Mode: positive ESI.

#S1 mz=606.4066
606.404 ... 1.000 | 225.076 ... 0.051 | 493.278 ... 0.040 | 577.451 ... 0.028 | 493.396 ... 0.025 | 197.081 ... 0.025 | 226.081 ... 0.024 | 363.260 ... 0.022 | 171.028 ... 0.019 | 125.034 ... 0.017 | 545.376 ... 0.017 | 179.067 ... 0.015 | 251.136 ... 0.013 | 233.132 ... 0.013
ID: Not annotated. RT = 14.3 min

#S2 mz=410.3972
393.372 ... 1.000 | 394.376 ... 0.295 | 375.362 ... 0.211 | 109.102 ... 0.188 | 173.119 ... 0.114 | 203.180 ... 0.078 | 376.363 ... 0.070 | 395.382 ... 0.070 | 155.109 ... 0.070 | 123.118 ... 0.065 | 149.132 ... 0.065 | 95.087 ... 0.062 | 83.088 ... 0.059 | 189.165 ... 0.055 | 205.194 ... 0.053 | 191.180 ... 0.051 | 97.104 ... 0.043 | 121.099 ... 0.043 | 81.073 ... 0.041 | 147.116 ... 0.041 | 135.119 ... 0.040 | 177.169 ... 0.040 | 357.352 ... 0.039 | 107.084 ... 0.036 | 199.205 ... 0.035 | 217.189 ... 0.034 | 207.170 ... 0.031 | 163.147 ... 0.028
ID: Ion C26H52NO2+; neutral C26H51NO2, RDBE 2; structure open. RT = 14.6 min.
Fragment ions: 95.087 = C7H11+; 109.102 = C8H13+; 121.099 = C9H13+; 123.118 = C9H15+; 147.116 = C11H15+; 149.132 = C11H17+; 189.165 = C14H21+; 191.180 = C14H23+; 203.180 = C15H23+; 205.194 = C15H25+; 375.362 = C26H47O+; 393.372 = C26H49O2+

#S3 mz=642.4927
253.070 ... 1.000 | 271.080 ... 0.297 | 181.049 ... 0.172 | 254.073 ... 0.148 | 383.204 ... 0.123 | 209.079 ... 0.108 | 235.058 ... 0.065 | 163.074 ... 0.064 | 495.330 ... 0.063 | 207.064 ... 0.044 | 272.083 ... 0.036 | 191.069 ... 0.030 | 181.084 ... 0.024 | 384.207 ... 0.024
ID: C36H68NO8+; most likely C36H64O8 as [M+NH4]+. No structure assigned. (p = 0.95). RT = 14.7 min.
Fragment ions: 163.074 = C10H11O2+; 181.049 = C9H9O4+; 207.064 = C11H11O4+; 209.079 = C11H13O4+; 235.058 = C12H11O5+; 253.070 = C12H13O6+; 271.080 = C12H15O7+

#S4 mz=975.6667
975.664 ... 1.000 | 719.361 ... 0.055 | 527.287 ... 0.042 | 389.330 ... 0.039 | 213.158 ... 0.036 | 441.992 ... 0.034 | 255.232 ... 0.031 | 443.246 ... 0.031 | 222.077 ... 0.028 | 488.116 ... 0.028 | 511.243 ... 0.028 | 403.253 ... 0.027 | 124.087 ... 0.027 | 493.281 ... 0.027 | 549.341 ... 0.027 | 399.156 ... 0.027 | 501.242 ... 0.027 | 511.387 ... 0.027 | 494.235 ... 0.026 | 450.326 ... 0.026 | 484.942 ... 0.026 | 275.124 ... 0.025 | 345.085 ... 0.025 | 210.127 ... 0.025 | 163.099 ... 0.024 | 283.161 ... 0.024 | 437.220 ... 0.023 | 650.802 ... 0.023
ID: Unassigned. RT = 14.8 min

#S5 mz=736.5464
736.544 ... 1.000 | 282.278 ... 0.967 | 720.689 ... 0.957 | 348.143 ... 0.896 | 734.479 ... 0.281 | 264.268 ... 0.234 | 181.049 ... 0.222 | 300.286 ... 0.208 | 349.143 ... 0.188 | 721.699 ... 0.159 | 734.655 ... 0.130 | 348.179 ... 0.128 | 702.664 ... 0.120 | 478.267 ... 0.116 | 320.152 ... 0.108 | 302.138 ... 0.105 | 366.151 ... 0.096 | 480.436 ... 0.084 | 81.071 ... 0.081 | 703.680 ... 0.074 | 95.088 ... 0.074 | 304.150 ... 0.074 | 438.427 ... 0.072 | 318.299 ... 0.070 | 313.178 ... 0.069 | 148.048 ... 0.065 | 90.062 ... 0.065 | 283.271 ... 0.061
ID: Not annotated. RT = 14.9 min

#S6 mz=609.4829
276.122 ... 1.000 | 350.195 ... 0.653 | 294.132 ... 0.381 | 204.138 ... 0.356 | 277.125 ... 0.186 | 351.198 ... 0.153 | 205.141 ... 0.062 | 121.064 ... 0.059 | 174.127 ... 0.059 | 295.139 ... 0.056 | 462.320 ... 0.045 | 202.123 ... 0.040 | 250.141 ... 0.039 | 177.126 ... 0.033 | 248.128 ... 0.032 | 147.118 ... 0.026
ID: Unknown. RT = 15.0 min

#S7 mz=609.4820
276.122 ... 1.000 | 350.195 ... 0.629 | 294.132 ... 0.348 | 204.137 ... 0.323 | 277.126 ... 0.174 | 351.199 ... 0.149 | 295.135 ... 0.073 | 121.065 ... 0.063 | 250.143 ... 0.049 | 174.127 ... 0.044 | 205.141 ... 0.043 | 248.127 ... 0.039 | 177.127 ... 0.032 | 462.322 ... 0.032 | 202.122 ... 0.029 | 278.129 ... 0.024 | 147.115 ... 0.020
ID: Not annotated. RT = 15.0 min

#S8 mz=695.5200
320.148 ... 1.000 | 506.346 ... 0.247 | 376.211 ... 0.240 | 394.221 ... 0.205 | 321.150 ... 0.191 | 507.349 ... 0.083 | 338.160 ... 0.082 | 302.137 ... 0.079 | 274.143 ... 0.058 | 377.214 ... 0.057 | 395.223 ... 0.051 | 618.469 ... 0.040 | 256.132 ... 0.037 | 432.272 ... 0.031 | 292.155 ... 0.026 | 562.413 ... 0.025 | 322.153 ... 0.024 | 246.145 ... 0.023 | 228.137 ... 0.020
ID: No annotation. RT = 15.0 min

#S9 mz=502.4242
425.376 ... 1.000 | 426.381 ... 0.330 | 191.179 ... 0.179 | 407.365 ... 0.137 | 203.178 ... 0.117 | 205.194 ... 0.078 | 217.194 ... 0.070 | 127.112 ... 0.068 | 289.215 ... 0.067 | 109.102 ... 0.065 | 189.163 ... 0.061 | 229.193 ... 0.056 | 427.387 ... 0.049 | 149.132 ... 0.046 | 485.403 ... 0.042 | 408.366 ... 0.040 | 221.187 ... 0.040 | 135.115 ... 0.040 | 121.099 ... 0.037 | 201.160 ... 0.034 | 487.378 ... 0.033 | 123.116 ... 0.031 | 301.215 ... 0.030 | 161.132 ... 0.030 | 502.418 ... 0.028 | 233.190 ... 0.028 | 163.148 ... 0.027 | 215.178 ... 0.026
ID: C32H56NO3+; most likely C32H52O3 as [M+NH4]+. No structure assigned. Class: Prenol lipids. (p = 0.97). RT = 15.0 min.
Fragment ions: 109.102 = C8H13+; 127.112 = C8H15O+; 149.132 = C11H17+; 189.163 = C14H21+; 191.179 = C14H23+; 203.178 = C15H23+; 205.194 = C15H25+; 217.194 = C16H25+; 229.193 = C17H25+; 289.215 = C19H29O2+; 407.365 = C30H47+; 425.376 = C30H49O+; 485.403 = C32H53O3+

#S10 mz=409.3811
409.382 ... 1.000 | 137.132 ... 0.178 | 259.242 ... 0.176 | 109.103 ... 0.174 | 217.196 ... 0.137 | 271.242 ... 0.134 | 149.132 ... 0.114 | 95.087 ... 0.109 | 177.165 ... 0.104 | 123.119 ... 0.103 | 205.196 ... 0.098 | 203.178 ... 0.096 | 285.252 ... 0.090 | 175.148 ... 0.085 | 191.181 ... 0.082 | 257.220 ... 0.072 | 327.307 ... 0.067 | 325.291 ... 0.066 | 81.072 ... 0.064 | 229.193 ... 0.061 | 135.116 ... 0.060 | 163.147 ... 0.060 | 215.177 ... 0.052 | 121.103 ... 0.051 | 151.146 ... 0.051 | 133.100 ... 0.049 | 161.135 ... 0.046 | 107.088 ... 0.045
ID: Ion formula C30H49+; adduct and structure open. (p = 0.99). RT = 15.1 min.
Fragment ions: 95.087 = C7H11+; 109.103 = C8H13+; 121.103 = C9H13+; 133.100 = C10H13+; 135.116 = C10H15+; 137.132 = C10H17+; 149.132 = C11H17+; 163.147 = C12H19+; 175.148 = C13H19+; 177.165 = C13H21+; 191.181 = C14H23+; 203.178 = C15H23+; 205.196 = C15H25+; 215.177 = C16H23+; 217.196 = C16H25+; 229.193 = C17H25+; 259.242 = C19H31+; 271.242 = C20H31+; 325.291 = C24H37+; 327.307 = C24H39+; 409.382 = C30H49+ (precursor)

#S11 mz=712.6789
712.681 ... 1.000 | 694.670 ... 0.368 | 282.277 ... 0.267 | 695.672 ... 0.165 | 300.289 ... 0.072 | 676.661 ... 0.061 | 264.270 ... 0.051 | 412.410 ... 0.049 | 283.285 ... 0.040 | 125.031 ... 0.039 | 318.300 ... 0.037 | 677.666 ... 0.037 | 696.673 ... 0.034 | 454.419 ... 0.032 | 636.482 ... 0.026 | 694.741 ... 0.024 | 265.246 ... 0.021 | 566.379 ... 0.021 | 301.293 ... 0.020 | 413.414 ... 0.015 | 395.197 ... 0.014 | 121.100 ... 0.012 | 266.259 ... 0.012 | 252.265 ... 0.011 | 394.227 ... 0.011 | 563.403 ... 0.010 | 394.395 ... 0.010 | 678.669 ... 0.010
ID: C44H90NO5+; most likely C44H89NO5 as [M+H]+. No structure assigned. (p = 0.92). RT = 15.3 min.
Fragment ions: 264.270 = C18H34N+; 282.277 = C18H36NO+; 300.289 = C18H38NO2+; 318.300 = C18H40NO3+; 412.410 = C26H54NO2+; 676.661 = C44H86NO3+; 694.670 = C44H88NO4+; 712.681 = C44H90NO5+ (precursor)

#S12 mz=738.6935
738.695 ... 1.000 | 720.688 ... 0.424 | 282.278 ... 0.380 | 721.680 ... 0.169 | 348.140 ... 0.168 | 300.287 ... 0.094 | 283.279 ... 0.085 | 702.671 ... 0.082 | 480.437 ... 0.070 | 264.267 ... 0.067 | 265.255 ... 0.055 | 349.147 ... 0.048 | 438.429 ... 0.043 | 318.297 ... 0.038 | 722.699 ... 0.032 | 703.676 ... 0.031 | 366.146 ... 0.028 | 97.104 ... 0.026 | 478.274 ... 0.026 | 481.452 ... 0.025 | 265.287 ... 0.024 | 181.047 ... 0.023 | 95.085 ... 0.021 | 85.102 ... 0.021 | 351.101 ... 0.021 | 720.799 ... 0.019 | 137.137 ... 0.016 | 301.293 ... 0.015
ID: C46H92NO5+; most likely C46H91NO5 as [M+H]+. No structure assigned. (p = 0.91). RT = 15.3 min.
Fragment ions: 85.102 = C6H13+; 95.085 = C7H11+; 264.267 = C18H34N+; 265.255 = C18H33O+; 265.287 = C19H37+; 282.278 = C18H36NO+; 300.287 = C18H38NO2+; 318.297 = C18H40NO3+; 438.429 = C28H56NO2+; 480.437 = C30H58NO3+; 702.671 = C46H88NO3+; 720.688 = C46H90NO4+; 738.695 = C46H92NO5+ (precursor)

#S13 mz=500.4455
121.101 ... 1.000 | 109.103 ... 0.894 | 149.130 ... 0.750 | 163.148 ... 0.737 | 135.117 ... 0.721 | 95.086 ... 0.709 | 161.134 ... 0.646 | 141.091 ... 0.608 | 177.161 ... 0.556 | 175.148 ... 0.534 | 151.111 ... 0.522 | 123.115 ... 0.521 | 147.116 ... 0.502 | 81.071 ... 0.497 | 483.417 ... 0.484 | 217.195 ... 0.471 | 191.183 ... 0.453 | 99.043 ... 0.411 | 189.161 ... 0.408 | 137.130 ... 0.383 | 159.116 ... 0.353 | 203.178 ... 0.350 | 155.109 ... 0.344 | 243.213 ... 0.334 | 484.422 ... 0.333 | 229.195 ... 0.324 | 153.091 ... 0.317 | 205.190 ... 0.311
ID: Ion formula C33H58NO2+; adduct and structure open. (p = 0.94). RT = 15.4 min.
Fragment ions: 81.071 = C6H9+; 95.086 = C7H11+; 99.043 = C5H7O2+; 109.103 = C8H13+; 121.101 = C9H13+; 123.115 = C9H15+; 135.117 = C10H15+; 141.091 = C8H13O2+; 147.116 = C11H15+; 149.130 = C11H17+; 151.111 = C10H15O+; 153.091 = C9H13O2+; 159.116 = C12H15+; 161.134 = C12H17+; 163.148 = C12H19+; 175.148 = C13H19+; 203.178 = C15H23+; 217.195 = C16H25+; 229.195 = C17H25+; 243.213 = C18H27+; 483.417 = C33H55O2+

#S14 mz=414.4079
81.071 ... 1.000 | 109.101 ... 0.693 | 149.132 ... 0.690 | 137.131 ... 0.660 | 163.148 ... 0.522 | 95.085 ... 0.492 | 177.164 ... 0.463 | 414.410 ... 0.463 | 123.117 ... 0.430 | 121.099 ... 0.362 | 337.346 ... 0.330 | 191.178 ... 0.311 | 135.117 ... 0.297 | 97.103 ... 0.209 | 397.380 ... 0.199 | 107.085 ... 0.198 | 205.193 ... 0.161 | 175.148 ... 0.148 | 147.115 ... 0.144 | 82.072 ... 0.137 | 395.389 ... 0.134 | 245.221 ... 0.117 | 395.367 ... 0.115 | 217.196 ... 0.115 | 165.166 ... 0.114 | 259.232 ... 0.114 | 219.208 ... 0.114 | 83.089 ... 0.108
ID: Ion formula C29H52N+; adduct and structure open. (p = 0.99). RT = 15.5 min.
Fragment ions: 81.071 = C6H9+; 95.085 = C7H11+; 97.103 = C7H13+; 107.085 = C8H11+; 109.101 = C8H13+; 121.099 = C9H13+; 123.117 = C9H15+; 135.117 = C10H15+; 137.131 = C10H17+; 147.115 = C11H15+; 149.132 = C11H17+; 163.148 = C12H19+; 175.148 = C13H19+; 177.164 = C13H21+; 191.178 = C14H23+; 205.193 = C15H25+; 217.196 = C16H25+; 219.208 = C16H27+; 397.380 = C29H49+; 414.410 = C29H52N+ (precursor)

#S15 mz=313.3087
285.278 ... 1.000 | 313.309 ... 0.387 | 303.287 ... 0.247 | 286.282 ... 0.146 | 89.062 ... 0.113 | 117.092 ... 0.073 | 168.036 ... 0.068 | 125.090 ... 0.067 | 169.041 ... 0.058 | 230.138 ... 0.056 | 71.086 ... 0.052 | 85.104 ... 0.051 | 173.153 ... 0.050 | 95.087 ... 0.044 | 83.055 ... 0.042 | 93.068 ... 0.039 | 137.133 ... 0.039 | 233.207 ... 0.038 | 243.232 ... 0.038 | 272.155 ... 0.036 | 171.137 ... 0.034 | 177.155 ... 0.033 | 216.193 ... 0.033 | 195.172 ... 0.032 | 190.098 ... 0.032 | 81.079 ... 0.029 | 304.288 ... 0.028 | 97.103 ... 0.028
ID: C20H41O2+; most likely C20H40O2 as [M+H]+. No structure assigned. (p = 0.96). RT = 15.6 min.
Possible structures for C20H40O2 [M+H]+ (probability): ethyl stearate, CCCCCCCCCCCCCCCCCC(=O)OCC: 0.46; eicosanoate, CCCCCCCCCCCCCCCCCCCC(=O)O: 0.07; something else: 0.47
Fragment ions: 71.086 = C5H11+; 95.087 = C7H11+; 117.092 = C6H13O2+; 173.153 = C10H21O2+; 285.278 = C18H37O2+; 313.309 = C20H41O2+ (precursor)

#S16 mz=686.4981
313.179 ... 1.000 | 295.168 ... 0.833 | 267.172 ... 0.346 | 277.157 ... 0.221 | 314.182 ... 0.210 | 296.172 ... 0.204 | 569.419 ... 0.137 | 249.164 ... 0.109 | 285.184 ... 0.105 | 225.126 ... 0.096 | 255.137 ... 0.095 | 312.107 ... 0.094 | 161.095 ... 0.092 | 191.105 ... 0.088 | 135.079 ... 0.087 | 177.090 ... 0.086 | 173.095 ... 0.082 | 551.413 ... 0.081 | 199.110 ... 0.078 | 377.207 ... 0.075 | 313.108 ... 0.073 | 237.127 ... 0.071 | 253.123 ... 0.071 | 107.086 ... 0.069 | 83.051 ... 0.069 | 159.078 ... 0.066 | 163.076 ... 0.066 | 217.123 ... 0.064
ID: C41H68NO7+; most likely C41H64O7 as [M+NH4]+. No structure assigned. (p = 0.99). RT = 16.0 min.
Fragment ions: 83.051 = C5H7O+; 107.086 = C8H11+; 135.079 = C9H11O+; 159.078 = C11H11O+; 161.095 = C11H13O+; 163.076 = C10H11O2+; 173.095 = C12H13O+; 177.090 = C11H13O2+; 191.105 = C12H15O2+; 199.110 = C14H15O+; 217.123 = C14H17O2+; 225.126 = C16H17O+; 237.127 = C17H17O+; 249.164 = C19H21+; 253.123 = C17H17O2+; 255.137 = C17H19O2+; 267.172 = C19H23O+; 277.157 = C20H21O+; 285.184 = C19H25O2+; 295.168 = C20H23O2+; 312.107 = C14H18NO7+; 313.108 = C18H17O5+; 313.179 = C20H25O3+; 377.207 = C25H29O3+; 551.413 = C36H55O4+; 569.419 = C36H57O5+

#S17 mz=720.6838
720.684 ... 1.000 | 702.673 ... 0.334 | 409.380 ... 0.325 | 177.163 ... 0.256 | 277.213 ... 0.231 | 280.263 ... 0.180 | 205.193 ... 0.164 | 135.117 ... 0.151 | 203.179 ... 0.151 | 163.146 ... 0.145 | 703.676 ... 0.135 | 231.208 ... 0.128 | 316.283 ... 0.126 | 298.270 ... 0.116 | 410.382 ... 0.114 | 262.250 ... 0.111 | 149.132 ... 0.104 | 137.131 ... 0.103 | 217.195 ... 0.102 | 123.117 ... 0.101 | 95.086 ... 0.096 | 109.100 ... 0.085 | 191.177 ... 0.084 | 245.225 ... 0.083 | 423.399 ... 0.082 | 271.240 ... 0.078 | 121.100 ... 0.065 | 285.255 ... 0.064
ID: Best formula C46H89NO4 as [M+H]+; not identified further. RT = 16.1 min.
Fragment ions: 95.086 = C7H11+; 109.100 = C8H13+; 121.100 = C9H13+; 123.117 = C9H15+; 135.117 = C10H15+; 137.131 = C10H17+; 149.132 = C11H17+; 163.146 = C12H19+; 177.163 = C13H21+; 203.179 = C15H23+; 205.193 = C15H25+; 217.195 = C16H25+; 231.208 = C17H27+; 245.225 = C18H29+; 262.250 = C18H32N+; 271.240 = C20H31+; 277.213 = C18H29O2+; 280.263 = C18H34NO+; 285.255 = C21H33+; 298.270 = C18H36NO2+; 316.283 = C18H38NO3+; 702.673 = C46H88NO3+; 720.684 = C46H90NO4+ (precursor)

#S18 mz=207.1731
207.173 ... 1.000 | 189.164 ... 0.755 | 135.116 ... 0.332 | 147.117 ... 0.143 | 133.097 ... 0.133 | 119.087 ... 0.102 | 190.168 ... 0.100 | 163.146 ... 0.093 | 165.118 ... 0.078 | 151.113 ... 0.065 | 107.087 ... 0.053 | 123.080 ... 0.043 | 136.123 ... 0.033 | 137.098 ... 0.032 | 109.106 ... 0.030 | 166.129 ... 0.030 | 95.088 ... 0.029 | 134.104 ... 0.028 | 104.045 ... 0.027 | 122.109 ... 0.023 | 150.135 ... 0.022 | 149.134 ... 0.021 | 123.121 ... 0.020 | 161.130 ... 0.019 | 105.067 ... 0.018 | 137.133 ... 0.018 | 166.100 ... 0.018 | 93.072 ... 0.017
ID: Ion formula C14H23O+; adduct and structure open. (p = 1.00). RT = 16.3 min.
Fragment ions: 107.087 = C8H11+; 119.087 = C9H11+; 123.080 = C8H11O+; 135.116 = C10H15+; 147.117 = C11H15+; 151.113 = C10H15O+; 189.164 = C14H21+; 207.173 = C14H23O+ (precursor)

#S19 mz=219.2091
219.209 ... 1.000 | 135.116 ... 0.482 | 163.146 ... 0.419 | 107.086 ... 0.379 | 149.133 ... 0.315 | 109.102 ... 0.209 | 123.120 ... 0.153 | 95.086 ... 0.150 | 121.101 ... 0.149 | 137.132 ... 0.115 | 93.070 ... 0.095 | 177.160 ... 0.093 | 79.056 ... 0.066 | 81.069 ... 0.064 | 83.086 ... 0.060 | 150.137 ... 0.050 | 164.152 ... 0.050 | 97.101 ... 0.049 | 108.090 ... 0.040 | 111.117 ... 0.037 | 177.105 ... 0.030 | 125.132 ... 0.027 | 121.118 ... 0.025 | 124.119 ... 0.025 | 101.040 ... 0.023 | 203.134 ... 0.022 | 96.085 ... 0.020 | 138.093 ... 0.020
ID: Ion formula C16H27+; adduct and structure open. (p = 0.92). RT = 16.4 min.
Fragment ions: 81.069 = C6H9+; 83.086 = C6H11+; 93.070 = C7H9+; 95.086 = C7H11+; 97.101 = C7H13+; 107.086 = C8H11+; 109.102 = C8H13+; 111.117 = C8H15+; 121.101 = C9H13+; 125.132 = C9H17+; 135.116 = C10H15+; 137.132 = C10H17+; 149.133 = C11H17+; 163.146 = C12H19+; 219.209 = C16H27+ (precursor)

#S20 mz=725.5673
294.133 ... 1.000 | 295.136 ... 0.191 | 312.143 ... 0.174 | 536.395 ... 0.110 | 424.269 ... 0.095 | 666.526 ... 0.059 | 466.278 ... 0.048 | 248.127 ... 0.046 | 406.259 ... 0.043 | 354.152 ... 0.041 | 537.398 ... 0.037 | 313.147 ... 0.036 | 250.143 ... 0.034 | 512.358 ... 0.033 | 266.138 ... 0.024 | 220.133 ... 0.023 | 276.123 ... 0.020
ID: Not annotated. RT = 16.4 min

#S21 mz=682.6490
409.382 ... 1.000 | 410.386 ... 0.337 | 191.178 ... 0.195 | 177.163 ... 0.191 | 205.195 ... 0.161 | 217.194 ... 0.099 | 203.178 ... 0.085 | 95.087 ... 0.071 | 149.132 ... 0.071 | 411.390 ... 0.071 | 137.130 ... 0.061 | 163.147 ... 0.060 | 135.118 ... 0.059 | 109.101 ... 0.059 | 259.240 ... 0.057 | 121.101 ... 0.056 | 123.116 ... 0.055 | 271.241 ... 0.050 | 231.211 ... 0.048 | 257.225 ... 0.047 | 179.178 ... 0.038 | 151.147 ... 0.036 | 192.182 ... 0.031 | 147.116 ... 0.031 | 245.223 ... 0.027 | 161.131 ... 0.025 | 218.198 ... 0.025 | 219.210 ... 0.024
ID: C46H84NO2+; most likely C46H80O2 as [M+NH4]+. No structure assigned. (p = 0.94). RT = 16.6 min.
Fragment ions: 95.087 = C7H11+; 109.101 = C8H13+; 121.101 = C9H13+; 123.116 = C9H15+; 135.118 = C10H15+; 137.130 = C10H17+; 149.132 = C11H17+; 163.147 = C12H19+; 177.163 = C13H21+; 191.178 = C14H23+; 203.178 = C15H23+; 205.195 = C15H25+; 217.194 = C16H25+; 231.211 = C17H27+; 257.225 = C19H29+; 259.240 = C19H31+; 271.241 = C20H31+; 409.382 = C30H49+

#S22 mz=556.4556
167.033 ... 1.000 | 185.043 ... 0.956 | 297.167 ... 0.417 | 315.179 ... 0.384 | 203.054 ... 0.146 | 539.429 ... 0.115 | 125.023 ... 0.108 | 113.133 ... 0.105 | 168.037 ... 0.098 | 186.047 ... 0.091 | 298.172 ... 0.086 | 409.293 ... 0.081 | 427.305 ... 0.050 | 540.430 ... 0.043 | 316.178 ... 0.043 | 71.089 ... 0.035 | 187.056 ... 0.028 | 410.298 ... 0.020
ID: C32H62NO6+; most likely C32H58O6 as [M+NH4]+. No structure assigned. Class: Fatty Acyls. (p = 0.99). RT = 16.6 min.
Fragment ions: 113.133 = C8H17+; 125.023 = C6H5O3+; 167.033 = C8H7O4+; 185.043 = C8H9O5+; 203.054 = C8H11O6+; 297.167 = C16H25O5+; 315.179 = C16H27O6+; 316.178 = C15H26NO6+; 427.305 = C24H43O6+; 539.429 = C32H59O6+; 540.430 = C31H58NO6+

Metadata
Organism: Euphorbia segetalis
MS platform: Maxis II q-TOF
Preparation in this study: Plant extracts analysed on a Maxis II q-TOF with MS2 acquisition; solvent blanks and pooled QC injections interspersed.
Material: stem
Data set: Various plant parts
Tags: Euphorbia, LC-MS
